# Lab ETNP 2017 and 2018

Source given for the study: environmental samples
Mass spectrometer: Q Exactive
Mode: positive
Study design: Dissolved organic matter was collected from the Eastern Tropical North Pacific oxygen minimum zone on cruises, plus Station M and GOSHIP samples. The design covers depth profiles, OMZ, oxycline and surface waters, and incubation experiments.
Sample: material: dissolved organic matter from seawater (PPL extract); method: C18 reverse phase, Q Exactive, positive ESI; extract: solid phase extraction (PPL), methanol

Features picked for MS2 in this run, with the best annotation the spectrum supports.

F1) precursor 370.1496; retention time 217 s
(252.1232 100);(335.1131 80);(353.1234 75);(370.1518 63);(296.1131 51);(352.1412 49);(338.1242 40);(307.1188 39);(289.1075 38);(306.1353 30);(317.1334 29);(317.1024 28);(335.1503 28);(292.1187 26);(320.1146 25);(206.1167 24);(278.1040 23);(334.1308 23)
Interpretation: The ion is C17H24NO8+. Estimated probability 0.99.
Assigned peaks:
  206.1167 = C12H16NO2+
  252.1232 = C13H18NO4+
  289.1075 = C16H17O5+ (CH7NO3 lost)
  292.1187 = C15H18NO5+ (C2H6O3 lost)
  296.1131 = C14H18NO6+ (C3H6O2 lost)
  317.1024 = C17H17O6+ (2 H2O + NH3 lost)
  335.1131 = C17H19O7+ (H2O + NH3 lost)
  338.1242 = C16H20NO7+ (CH4O lost)
  353.1234 = C17H21O8+ (NH3 lost)
  370.1518 = C17H24NO8+ (precursor)

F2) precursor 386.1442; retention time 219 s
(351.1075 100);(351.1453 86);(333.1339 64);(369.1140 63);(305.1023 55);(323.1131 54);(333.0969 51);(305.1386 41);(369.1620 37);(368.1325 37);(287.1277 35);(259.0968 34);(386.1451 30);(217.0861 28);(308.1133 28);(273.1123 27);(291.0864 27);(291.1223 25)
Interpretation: The ion is C17H24NO9+. Estimated probability 0.98.
Assigned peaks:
  217.0861 = C13H13O3+
  259.0968 = C15H15O4+
  273.1123 = C16H17O4+
  291.0864 = C15H15O6+ (C2H9NO3 lost)
  291.1223 = C16H19O5+ (CH5NO4 lost)
  305.1023 = C16H17O6+ (CH7NO3 lost)
  308.1133 = C15H18NO6+ (C2H6O3 lost)
  323.1131 = C16H19O7+ (CH5NO2 lost)
  333.0969 = C17H17O7+ (2 H2O + NH3 lost)
  351.1075 = C17H19O8+ (H2O + NH3 lost)
  386.1451 = C17H24NO9+ (precursor)

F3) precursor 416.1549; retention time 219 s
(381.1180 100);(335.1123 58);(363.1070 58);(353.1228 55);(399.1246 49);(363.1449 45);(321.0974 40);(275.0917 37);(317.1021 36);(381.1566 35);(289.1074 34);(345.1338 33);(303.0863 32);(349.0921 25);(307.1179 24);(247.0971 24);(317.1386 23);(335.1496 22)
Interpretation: Likely formula C18H22O10 ([M+NH4]+, ion C18H26NO10+). Estimated probability 0.97.
Assigned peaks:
  247.0971 = C14H15O4+
  275.0917 = C15H15O5+
  289.1074 = C16H17O5+
  303.0863 = C16H15O6+
  307.1179 = C16H19O6+
  317.1021 = C17H17O6+ (CH9NO4 lost)
  321.0974 = C16H17O7+ (C2H9NO3 lost)
  335.1123 = C17H19O7+ (CH7NO3 lost)
  349.0921 = C17H17O8+ (CH9NO2 lost)
  353.1228 = C17H21O8+ (CH5NO2 lost)
  363.1070 = C18H19O8+ (2 H2O + NH3 lost)
  381.1180 = C18H21O9+ (H2O + NH3 lost)

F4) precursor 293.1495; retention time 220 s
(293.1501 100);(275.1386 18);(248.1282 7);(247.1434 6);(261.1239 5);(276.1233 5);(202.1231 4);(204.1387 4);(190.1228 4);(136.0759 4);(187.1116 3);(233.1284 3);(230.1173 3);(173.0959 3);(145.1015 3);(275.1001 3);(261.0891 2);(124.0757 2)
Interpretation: The ion is C15H21N2O4+. Estimated probability 0.99.
Assigned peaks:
  124.0757 = C7H10NO+
  136.0759 = C8H10NO+
  145.1015 = C11H13+
  173.0959 = C12H13O+
  187.1116 = C13H15O+
  190.1228 = C12H16NO+
  202.1231 = C13H16NO+ (C2H5NO3 lost)
  204.1387 = C13H18NO+ (C2H3NO3 lost)
  230.1173 = C14H16NO2+ (CH5NO2 lost)
  233.1284 = C13H17N2O2+ (C2H4O2 lost)
  247.1434 = C14H19N2O2+ (CH2O2 lost)
  248.1282 = C14H18NO3+ (CH3NO lost)
  261.1239 = C14H17N2O3+ (CH4O lost)
  275.1386 = C15H19N2O3+ (H2O lost)
  276.1233 = C15H18NO4+ (NH3 lost)
  293.1501 = C15H21N2O4+ (precursor)

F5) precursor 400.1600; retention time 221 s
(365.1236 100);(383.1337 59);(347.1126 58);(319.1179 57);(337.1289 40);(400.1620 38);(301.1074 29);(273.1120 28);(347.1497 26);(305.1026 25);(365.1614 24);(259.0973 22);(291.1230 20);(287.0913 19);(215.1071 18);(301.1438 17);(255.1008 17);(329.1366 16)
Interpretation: The ion is C18H26NO9+. Estimated probability 1.00.
Assigned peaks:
  215.1071 = C14H15O2+
  255.1008 = C16H15O3+
  259.0973 = C15H15O4+
  273.1120 = C16H17O4+
  287.0913 = C16H15O5+
  291.1230 = C16H19O5+
  301.1074 = C17H17O5+ (CH9NO4 lost)
  305.1026 = C16H17O6+ (C2H9NO3 lost)
  319.1179 = C17H19O6+ (CH7NO3 lost)
  337.1289 = C17H21O7+ (CH5NO2 lost)
  347.1126 = C18H19O7+ (2 H2O + NH3 lost)
  365.1236 = C18H21O8+ (H2O + NH3 lost)
  383.1337 = C18H23O9+ (NH3 lost)
  400.1620 = C18H26NO9+ (precursor)

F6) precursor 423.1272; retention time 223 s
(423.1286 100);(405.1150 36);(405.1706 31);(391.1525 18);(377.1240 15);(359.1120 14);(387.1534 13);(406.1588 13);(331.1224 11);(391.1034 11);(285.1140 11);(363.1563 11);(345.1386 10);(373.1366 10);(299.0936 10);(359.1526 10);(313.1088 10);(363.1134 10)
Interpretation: Unknown.

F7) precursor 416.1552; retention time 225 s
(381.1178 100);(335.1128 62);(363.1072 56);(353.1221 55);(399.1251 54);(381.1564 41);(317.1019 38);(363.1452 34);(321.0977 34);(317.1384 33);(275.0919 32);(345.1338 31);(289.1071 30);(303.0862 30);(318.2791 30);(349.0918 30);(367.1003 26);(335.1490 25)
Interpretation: Likely formula C18H22O10 ([M+NH4]+, ion C18H26NO10+). Estimated probability 0.96.
Assigned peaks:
  275.0919 = C15H15O5+
  289.1071 = C16H17O5+
  303.0862 = C16H15O6+
  317.1019 = C17H17O6+ (CH9NO4 lost)
  321.0977 = C16H17O7+ (C2H9NO3 lost)
  335.1128 = C17H19O7+ (CH7NO3 lost)
  349.0918 = C17H17O8+ (CH9NO2 lost)
  363.1072 = C18H19O8+ (2 H2O + NH3 lost)
  381.1178 = C18H21O9+ (H2O + NH3 lost)

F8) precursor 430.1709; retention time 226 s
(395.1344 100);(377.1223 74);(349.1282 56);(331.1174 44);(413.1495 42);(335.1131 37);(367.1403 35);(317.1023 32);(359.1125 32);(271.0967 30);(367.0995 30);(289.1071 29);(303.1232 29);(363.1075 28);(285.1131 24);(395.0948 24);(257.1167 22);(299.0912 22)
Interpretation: Likely formula C19H24O10 ([M+NH4]+, ion C19H28NO10+). Estimated probability 0.92.
Assigned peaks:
  257.1167 = C16H17O3+
  271.0967 = C16H15O4+
  285.1131 = C17H17O4+
  289.1071 = C16H17O5+
  299.0912 = C17H15O5+
  303.1232 = C17H19O5+
  317.1023 = C17H17O6+
  331.1174 = C18H19O6+ (CH9NO4 lost)
  335.1131 = C17H19O7+ (C2H9NO3 lost)
  349.1282 = C18H21O7+ (CH7NO3 lost)
  359.1125 = C19H19O7+ (H9NO3 lost)
  363.1075 = C18H19O8+ (CH9NO2 lost)
  377.1223 = C19H21O8+ (2 H2O + NH3 lost)
  395.1344 = C19H23O9+ (H2O + NH3 lost)

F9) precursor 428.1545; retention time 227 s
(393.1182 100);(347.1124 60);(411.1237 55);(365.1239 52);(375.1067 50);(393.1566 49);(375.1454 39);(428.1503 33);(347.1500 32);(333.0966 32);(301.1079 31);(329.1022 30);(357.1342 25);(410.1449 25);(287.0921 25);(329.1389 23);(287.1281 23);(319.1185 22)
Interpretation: The ion is C19H26NO10+. Estimated probability 0.99.
Assigned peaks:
  287.0921 = C16H15O5+
  287.1281 = C17H19O4+
  301.1079 = C17H17O5+
  319.1185 = C17H19O6+
  329.1022 = C18H17O6+ (CH9NO4 lost)
  333.0966 = C17H17O7+ (C2H9NO3 lost)
  347.1124 = C18H19O7+ (CH7NO3 lost)
  365.1239 = C18H21O8+ (CH5NO2 lost)
  375.1067 = C19H19O8+ (2 H2O + NH3 lost)
  393.1182 = C19H21O9+ (H2O + NH3 lost)
  410.1449 = C19H24NO9+ (H2O lost)
  428.1503 = C19H26NO10+ (precursor)

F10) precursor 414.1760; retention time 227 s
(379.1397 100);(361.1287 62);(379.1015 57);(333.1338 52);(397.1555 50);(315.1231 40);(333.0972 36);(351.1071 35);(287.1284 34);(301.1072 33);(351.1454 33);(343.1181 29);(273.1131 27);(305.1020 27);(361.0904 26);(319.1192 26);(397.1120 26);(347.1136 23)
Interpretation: The ion is C19H28NO9+. Estimated probability 1.00.
Assigned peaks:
  273.1131 = C16H17O4+
  287.1284 = C17H19O4+
  301.1072 = C17H17O5+
  305.1020 = C16H17O6+
  315.1231 = C18H19O5+ (CH9NO4 lost)
  333.0972 = C17H17O7+ (C2H11NO2 lost)
  333.1338 = C18H21O6+ (CH7NO3 lost)
  343.1181 = C19H19O6+ (H9NO3 lost)
  347.1136 = C18H19O7+ (CH9NO2 lost)
  351.1071 = C17H19O8+ (C2H9NO lost)
  361.1287 = C19H21O7+ (2 H2O + NH3 lost)
  379.1397 = C19H23O8+ (H2O + NH3 lost)

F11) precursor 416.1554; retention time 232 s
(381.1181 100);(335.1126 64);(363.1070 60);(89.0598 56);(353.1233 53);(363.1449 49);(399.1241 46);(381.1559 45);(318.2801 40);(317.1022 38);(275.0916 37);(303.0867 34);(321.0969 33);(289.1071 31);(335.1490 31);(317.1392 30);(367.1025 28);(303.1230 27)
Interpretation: Likely formula C18H22O10 ([M+NH4]+, ion C18H26NO10+). Estimated probability 0.94.
Assigned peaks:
  89.0598 = C4H9O2+
  275.0916 = C15H15O5+
  289.1071 = C16H17O5+
  303.0867 = C16H15O6+
  303.1230 = C17H19O5+
  317.1022 = C17H17O6+ (CH9NO4 lost)
  321.0969 = C16H17O7+ (C2H9NO3 lost)
  335.1126 = C17H19O7+ (CH7NO3 lost)
  353.1233 = C17H21O8+ (CH5NO2 lost)
  363.1070 = C18H19O8+ (2 H2O + NH3 lost)
  367.1025 = C17H19O9+ (CH7NO lost)
  381.1181 = C18H21O9+ (H2O + NH3 lost)

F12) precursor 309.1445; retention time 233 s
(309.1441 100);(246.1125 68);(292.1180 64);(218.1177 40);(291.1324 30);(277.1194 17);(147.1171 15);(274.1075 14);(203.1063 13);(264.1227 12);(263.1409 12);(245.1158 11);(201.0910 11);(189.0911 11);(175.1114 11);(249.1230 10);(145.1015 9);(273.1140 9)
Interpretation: The ion is C15H21N2O5+. Estimated probability 0.99.
Assigned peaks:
  145.1015 = C11H13+
  147.1171 = C11H15+
  175.1114 = C12H15O+
  189.0911 = C12H13O2+
  201.0910 = C13H13O2+
  203.1063 = C13H15O2+
  218.1177 = C13H16NO2+ (C2H5NO3 lost)
  246.1125 = C14H16NO3+ (CH5NO2 lost)
  249.1230 = C13H17N2O3+ (C2H4O2 lost)
  264.1227 = C14H18NO4+ (CH3NO lost)
  274.1075 = C15H16NO4+ (H2O + NH3 lost)
  292.1180 = C15H18NO5+ (NH3 lost)
  309.1441 = C15H21N2O5+ (precursor)

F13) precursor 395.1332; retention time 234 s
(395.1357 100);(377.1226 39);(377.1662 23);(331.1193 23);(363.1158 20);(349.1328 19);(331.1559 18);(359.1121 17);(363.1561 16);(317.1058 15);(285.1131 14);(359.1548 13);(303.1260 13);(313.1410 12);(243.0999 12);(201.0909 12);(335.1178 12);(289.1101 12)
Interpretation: Likely formula C19H22O9 ([M+H]+, ion C19H23O9+). Estimated probability 0.90.
Assigned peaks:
  201.0909 = C13H13O2+
  285.1131 = C17H17O4+
  359.1121 = C19H19O7+ (2 H2O lost)
  377.1226 = C19H21O8+ (H2O lost)
  395.1357 = C19H23O9+ (precursor)

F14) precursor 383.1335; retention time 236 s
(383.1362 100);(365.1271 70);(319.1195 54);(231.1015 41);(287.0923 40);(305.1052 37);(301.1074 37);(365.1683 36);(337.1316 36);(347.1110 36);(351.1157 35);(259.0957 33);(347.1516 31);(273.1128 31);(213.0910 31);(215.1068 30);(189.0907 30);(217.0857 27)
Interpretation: Unknown.

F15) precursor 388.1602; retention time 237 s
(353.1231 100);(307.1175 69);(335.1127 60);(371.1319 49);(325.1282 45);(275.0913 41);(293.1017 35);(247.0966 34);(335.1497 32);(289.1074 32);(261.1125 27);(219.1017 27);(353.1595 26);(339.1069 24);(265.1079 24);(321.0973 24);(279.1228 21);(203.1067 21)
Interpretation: Likely formula C17H22O9 ([M+NH4]+, ion C17H26NO9+). Likely class: Prenol lipids. Estimated probability 0.97.
Assigned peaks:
  203.1067 = C13H15O2+
  219.1017 = C13H15O3+
  247.0966 = C14H15O4+
  261.1125 = C15H17O4+
  265.1079 = C14H17O5+
  275.0913 = C15H15O5+
  279.1228 = C15H19O5+
  289.1074 = C16H17O5+ (CH9NO4 lost)
  293.1017 = C15H17O6+ (C2H9NO3 lost)
  307.1175 = C16H19O6+ (CH7NO3 lost)
  321.0973 = C16H17O7+ (CH9NO2 lost)
  325.1282 = C16H21O7+ (CH5NO2 lost)
  335.1127 = C17H19O7+ (2 H2O + NH3 lost)
  339.1069 = C16H19O8+ (CH7NO lost)
  353.1231 = C17H21O8+ (H2O + NH3 lost)

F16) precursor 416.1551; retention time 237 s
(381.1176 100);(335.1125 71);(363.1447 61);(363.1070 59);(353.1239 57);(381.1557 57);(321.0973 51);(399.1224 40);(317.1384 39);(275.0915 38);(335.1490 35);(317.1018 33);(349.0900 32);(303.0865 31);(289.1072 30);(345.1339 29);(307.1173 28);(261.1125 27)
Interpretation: Likely formula C18H22O10 ([M+NH4]+, ion C18H26NO10+). Estimated probability 0.95.
Assigned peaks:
  261.1125 = C15H17O4+
  275.0915 = C15H15O5+
  289.1072 = C16H17O5+
  303.0865 = C16H15O6+
  307.1173 = C16H19O6+
  317.1018 = C17H17O6+ (CH9NO4 lost)
  321.0973 = C16H17O7+ (C2H9NO3 lost)
  335.1125 = C17H19O7+ (CH7NO3 lost)
  353.1239 = C17H21O8+ (CH5NO2 lost)
  363.1070 = C18H19O8+ (2 H2O + NH3 lost)
  381.1176 = C18H21O9+ (H2O + NH3 lost)

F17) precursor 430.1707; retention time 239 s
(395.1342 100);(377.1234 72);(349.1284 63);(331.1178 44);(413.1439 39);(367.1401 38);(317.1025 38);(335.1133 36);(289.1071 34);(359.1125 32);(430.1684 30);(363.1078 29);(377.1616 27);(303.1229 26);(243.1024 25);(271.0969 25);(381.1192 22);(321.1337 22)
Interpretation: Likely formula C19H24O10 ([M+NH4]+, ion C19H28NO10+). Estimated probability 0.93.
Assigned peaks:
  271.0969 = C16H15O4+
  289.1071 = C16H17O5+
  303.1229 = C17H19O5+
  317.1025 = C17H17O6+
  321.1337 = C17H21O6+
  331.1178 = C18H19O6+ (CH9NO4 lost)
  335.1133 = C17H19O7+ (C2H9NO3 lost)
  349.1284 = C18H21O7+ (CH7NO3 lost)
  359.1125 = C19H19O7+ (H9NO3 lost)
  363.1078 = C18H19O8+ (CH9NO2 lost)
  377.1234 = C19H21O8+ (2 H2O + NH3 lost)
  395.1342 = C19H23O9+ (H2O + NH3 lost)
  413.1439 = C19H25O10+ (NH3 lost)
  430.1684 = C19H28NO10+ (precursor)

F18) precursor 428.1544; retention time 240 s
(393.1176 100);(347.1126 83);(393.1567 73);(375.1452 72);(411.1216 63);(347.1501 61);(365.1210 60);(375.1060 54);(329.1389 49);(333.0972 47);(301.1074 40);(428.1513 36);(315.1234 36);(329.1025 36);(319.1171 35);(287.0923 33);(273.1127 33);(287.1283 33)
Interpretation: Likely formula C19H22O10 ([M+NH4]+, ion C19H26NO10+). Estimated probability 0.95.
Assigned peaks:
  273.1127 = C16H17O4+
  287.0923 = C16H15O5+
  287.1283 = C17H19O4+
  301.1074 = C17H17O5+
  315.1234 = C18H19O5+
  319.1171 = C17H19O6+
  329.1025 = C18H17O6+ (CH9NO4 lost)
  333.0972 = C17H17O7+ (C2H9NO3 lost)
  347.1126 = C18H19O7+ (CH7NO3 lost)
  393.1176 = C19H21O9+ (H2O + NH3 lost)
  428.1513 = C19H26NO10+ (precursor)

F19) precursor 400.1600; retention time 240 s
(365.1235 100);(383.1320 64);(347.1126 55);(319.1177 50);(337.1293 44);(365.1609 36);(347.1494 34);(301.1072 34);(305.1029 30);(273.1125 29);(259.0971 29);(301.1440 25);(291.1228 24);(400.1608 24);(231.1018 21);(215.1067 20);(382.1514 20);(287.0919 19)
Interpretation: Likely formula C18H22O9 ([M+NH4]+, ion C18H26NO9+). Estimated probability 0.97.
Assigned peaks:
  215.1067 = C14H15O2+
  231.1018 = C14H15O3+
  259.0971 = C15H15O4+
  273.1125 = C16H17O4+
  287.0919 = C16H15O5+
  291.1228 = C16H19O5+
  301.1072 = C17H17O5+ (CH9NO4 lost)
  305.1029 = C16H17O6+ (C2H9NO3 lost)
  319.1177 = C17H19O6+ (CH7NO3 lost)
  347.1126 = C18H19O7+ (2 H2O + NH3 lost)
  365.1235 = C18H21O8+ (H2O + NH3 lost)
  400.1608 = C18H26NO9+ (precursor)

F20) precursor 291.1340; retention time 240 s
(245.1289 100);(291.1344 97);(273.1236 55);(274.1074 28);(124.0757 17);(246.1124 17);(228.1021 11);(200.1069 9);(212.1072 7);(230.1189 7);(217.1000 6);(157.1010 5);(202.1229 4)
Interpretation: The ion is C15H19N2O4+. Estimated probability 1.00.
Assigned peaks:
  124.0757 = C7H10NO+
  157.1010 = C12H13+
  200.1069 = C13H14NO+ (C2H5NO3 lost)
  202.1229 = C13H16NO+ (C2H3NO3 lost)
  212.1072 = C14H14NO+ (CH5NO3 lost)
  228.1021 = C14H14NO2+ (CH5NO2 lost)
  245.1289 = C14H17N2O2+ (CH2O2 lost)
  246.1124 = C14H16NO3+ (CH3NO lost)
  273.1236 = C15H17N2O3+ (H2O lost)
  274.1074 = C15H16NO4+ (NH3 lost)
  291.1344 = C15H19N2O4+ (precursor)

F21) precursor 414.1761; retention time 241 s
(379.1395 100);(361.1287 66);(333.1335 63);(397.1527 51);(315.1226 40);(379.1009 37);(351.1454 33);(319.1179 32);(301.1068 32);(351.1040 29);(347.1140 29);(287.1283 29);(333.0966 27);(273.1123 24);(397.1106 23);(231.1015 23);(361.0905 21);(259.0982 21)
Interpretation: Likely formula C19H24O9 ([M+NH4]+, ion C19H28NO9+). Estimated probability 0.95.
Assigned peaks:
  231.1015 = C14H15O3+
  273.1123 = C16H17O4+
  287.1283 = C17H19O4+
  301.1068 = C17H17O5+
  315.1226 = C18H19O5+ (CH9NO4 lost)
  319.1179 = C17H19O6+ (C2H9NO3 lost)
  333.0966 = C17H17O7+ (C2H11NO2 lost)
  333.1335 = C18H21O6+ (CH7NO3 lost)
  361.1287 = C19H21O7+ (2 H2O + NH3 lost)
  379.1395 = C19H23O8+ (H2O + NH3 lost)

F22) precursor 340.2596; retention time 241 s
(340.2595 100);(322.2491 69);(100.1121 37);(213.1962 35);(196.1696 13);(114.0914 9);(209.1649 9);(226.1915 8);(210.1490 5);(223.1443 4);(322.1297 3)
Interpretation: Likely formula C18H33N3O3 ([M+H]+, ion C18H34N3O3+). Likely class: Lactams. Estimated probability 0.92.
Assigned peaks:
  100.1121 = C6H14N+
  114.0914 = C6H12NO+
  196.1696 = C12H22NO+
  209.1649 = C12H21N2O+
  210.1490 = C12H20NO2+
  213.1962 = C12H25N2O+
  223.1443 = C12H19N2O2+
  226.1915 = C12H24N3O+
  322.2491 = C18H32N3O2+ (H2O lost)
  340.2595 = C18H34N3O3+ (precursor)
Possible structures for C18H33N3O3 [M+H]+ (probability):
  0.17 O=C1CCCCCNC(=O)CCCCC(=O)NCCCCCCN1 (in silico)
  0.12 O=C1CCCCCNC(=O)CCCCCNC(=O)CCCCCN1
  0.71 not listed

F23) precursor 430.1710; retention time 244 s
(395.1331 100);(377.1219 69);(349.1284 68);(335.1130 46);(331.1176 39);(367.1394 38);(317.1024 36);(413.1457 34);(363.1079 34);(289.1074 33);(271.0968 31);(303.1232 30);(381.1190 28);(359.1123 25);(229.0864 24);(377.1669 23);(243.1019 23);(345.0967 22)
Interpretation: Likely formula C19H24O10 ([M+NH4]+, ion C19H28NO10+). Estimated probability 0.96.
Assigned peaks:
  229.0864 = C14H13O3+
  271.0968 = C16H15O4+
  289.1074 = C16H17O5+
  303.1232 = C17H19O5+
  317.1024 = C17H17O6+
  331.1176 = C18H19O6+ (CH9NO4 lost)
  335.1130 = C17H19O7+ (C2H9NO3 lost)
  345.0967 = C18H17O7+ (CH11NO3 lost)
  349.1284 = C18H21O7+ (CH7NO3 lost)
  359.1123 = C19H19O7+ (H9NO3 lost)
  363.1079 = C18H19O8+ (CH9NO2 lost)
  367.1394 = C18H23O8+ (CH5NO2 lost)
  381.1190 = C18H21O9+ (CH7NO lost)
  395.1331 = C19H23O9+ (H2O + NH3 lost)

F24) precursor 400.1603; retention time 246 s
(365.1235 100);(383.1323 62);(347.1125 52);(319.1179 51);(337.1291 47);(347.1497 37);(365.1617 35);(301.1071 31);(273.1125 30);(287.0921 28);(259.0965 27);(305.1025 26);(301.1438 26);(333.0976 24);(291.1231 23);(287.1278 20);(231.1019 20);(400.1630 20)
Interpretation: Likely formula C18H22O9 ([M+NH4]+, ion C18H26NO9+). Estimated probability 0.96.
Assigned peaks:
  231.1019 = C14H15O3+
  259.0965 = C15H15O4+
  273.1125 = C16H17O4+
  287.0921 = C16H15O5+
  287.1278 = C17H19O4+
  291.1231 = C16H19O5+
  301.1071 = C17H17O5+ (CH9NO4 lost)
  305.1025 = C16H17O6+ (C2H9NO3 lost)
  319.1179 = C17H19O6+ (CH7NO3 lost)
  333.0976 = C17H17O7+ (CH9NO2 lost)
  337.1291 = C17H21O7+ (CH5NO2 lost)
  347.1125 = C18H19O7+ (2 H2O + NH3 lost)
  365.1235 = C18H21O8+ (H2O + NH3 lost)
  400.1630 = C18H26NO9+ (precursor)

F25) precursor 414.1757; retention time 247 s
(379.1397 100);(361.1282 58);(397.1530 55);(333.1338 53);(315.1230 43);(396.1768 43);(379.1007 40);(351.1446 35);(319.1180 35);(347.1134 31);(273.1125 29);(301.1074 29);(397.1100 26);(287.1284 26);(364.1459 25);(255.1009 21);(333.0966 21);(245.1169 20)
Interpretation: Likely formula C19H24O9 ([M+NH4]+, ion C19H28NO9+). Estimated probability 0.97.
Assigned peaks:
  245.1169 = C15H17O3+
  255.1009 = C16H15O3+
  273.1125 = C16H17O4+
  287.1284 = C17H19O4+
  301.1074 = C17H17O5+
  315.1230 = C18H19O5+ (CH9NO4 lost)
  319.1180 = C17H19O6+ (C2H9NO3 lost)
  333.0966 = C17H17O7+ (C2H11NO2 lost)
  333.1338 = C18H21O6+ (CH7NO3 lost)
  347.1134 = C18H19O7+ (CH9NO2 lost)
  351.1446 = C18H23O7+ (CH5NO2 lost)
  361.1282 = C19H21O7+ (2 H2O + NH3 lost)
  379.1397 = C19H23O8+ (H2O + NH3 lost)

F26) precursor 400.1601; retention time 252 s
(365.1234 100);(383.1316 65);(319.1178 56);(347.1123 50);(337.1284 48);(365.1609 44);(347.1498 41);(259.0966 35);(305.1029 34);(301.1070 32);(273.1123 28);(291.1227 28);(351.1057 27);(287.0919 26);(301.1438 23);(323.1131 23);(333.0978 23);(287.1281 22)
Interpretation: Likely formula C18H22O9 ([M+NH4]+, ion C18H26NO9+). Estimated probability 0.98.
Assigned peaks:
  259.0966 = C15H15O4+
  273.1123 = C16H17O4+
  287.0919 = C16H15O5+
  287.1281 = C17H19O4+
  291.1227 = C16H19O5+
  301.1070 = C17H17O5+ (CH9NO4 lost)
  305.1029 = C16H17O6+ (C2H9NO3 lost)
  319.1178 = C17H19O6+ (CH7NO3 lost)
  323.1131 = C16H19O7+ (C2H7NO2 lost)
  333.0978 = C17H17O7+ (CH9NO2 lost)
  337.1284 = C17H21O7+ (CH5NO2 lost)
  347.1123 = C18H19O7+ (2 H2O + NH3 lost)
  365.1234 = C18H21O8+ (H2O + NH3 lost)

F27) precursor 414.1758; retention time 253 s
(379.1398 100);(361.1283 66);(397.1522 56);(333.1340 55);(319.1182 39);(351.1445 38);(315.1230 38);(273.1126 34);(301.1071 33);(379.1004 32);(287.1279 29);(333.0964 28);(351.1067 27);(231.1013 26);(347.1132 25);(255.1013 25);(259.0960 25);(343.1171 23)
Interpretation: Likely formula C19H24O9 ([M+NH4]+, ion C19H28NO9+). Estimated probability 0.96.
Assigned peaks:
  231.1013 = C14H15O3+
  255.1013 = C16H15O3+
  273.1126 = C16H17O4+
  287.1279 = C17H19O4+
  301.1071 = C17H17O5+
  315.1230 = C18H19O5+ (CH9NO4 lost)
  319.1182 = C17H19O6+ (C2H9NO3 lost)
  333.0964 = C17H17O7+ (C2H11NO2 lost)
  333.1340 = C18H21O6+ (CH7NO3 lost)
  343.1171 = C19H19O6+ (H9NO3 lost)
  347.1132 = C18H19O7+ (CH9NO2 lost)
  351.1067 = C17H19O8+ (C2H9NO lost)
  351.1445 = C18H23O7+ (CH5NO2 lost)
  361.1283 = C19H21O7+ (2 H2O + NH3 lost)
  379.1398 = C19H23O8+ (H2O + NH3 lost)

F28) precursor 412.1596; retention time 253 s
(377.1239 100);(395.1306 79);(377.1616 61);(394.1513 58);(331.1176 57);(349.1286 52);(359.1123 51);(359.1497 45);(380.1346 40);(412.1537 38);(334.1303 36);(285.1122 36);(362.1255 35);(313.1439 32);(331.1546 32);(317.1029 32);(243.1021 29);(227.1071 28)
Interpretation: The ion is C19H26NO9+. Estimated probability 0.98.
Assigned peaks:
  227.1071 = C15H15O2+
  243.1021 = C15H15O3+
  285.1122 = C17H17O4+
  317.1029 = C17H17O6+ (C2H9NO3 lost)
  331.1176 = C18H19O6+ (CH7NO3 lost)
  349.1286 = C18H21O7+ (CH5NO2 lost)
  359.1123 = C19H19O7+ (2 H2O + NH3 lost)
  377.1239 = C19H21O8+ (H2O + NH3 lost)
  380.1346 = C18H22NO8+ (CH4O lost)

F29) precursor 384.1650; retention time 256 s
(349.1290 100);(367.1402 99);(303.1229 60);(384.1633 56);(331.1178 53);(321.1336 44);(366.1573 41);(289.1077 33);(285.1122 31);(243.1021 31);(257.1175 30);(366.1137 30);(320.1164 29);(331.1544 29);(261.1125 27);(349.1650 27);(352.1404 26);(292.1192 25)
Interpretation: Likely formula C18H22O8 ([M+NH4]+, ion C18H26NO8+). Estimated probability 0.96.
Assigned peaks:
  243.1021 = C15H15O3+
  257.1175 = C16H17O3+
  261.1125 = C15H17O4+
  285.1122 = C17H17O4+ (CH9NO4 lost)
  289.1077 = C16H17O5+ (C2H9NO3 lost)
  303.1229 = C17H19O5+ (CH7NO3 lost)
  321.1336 = C17H21O6+ (CH5NO2 lost)
  331.1178 = C18H19O6+ (2 H2O + NH3 lost)
  349.1290 = C18H21O7+ (H2O + NH3 lost)
  384.1633 = C18H26NO8+ (precursor)
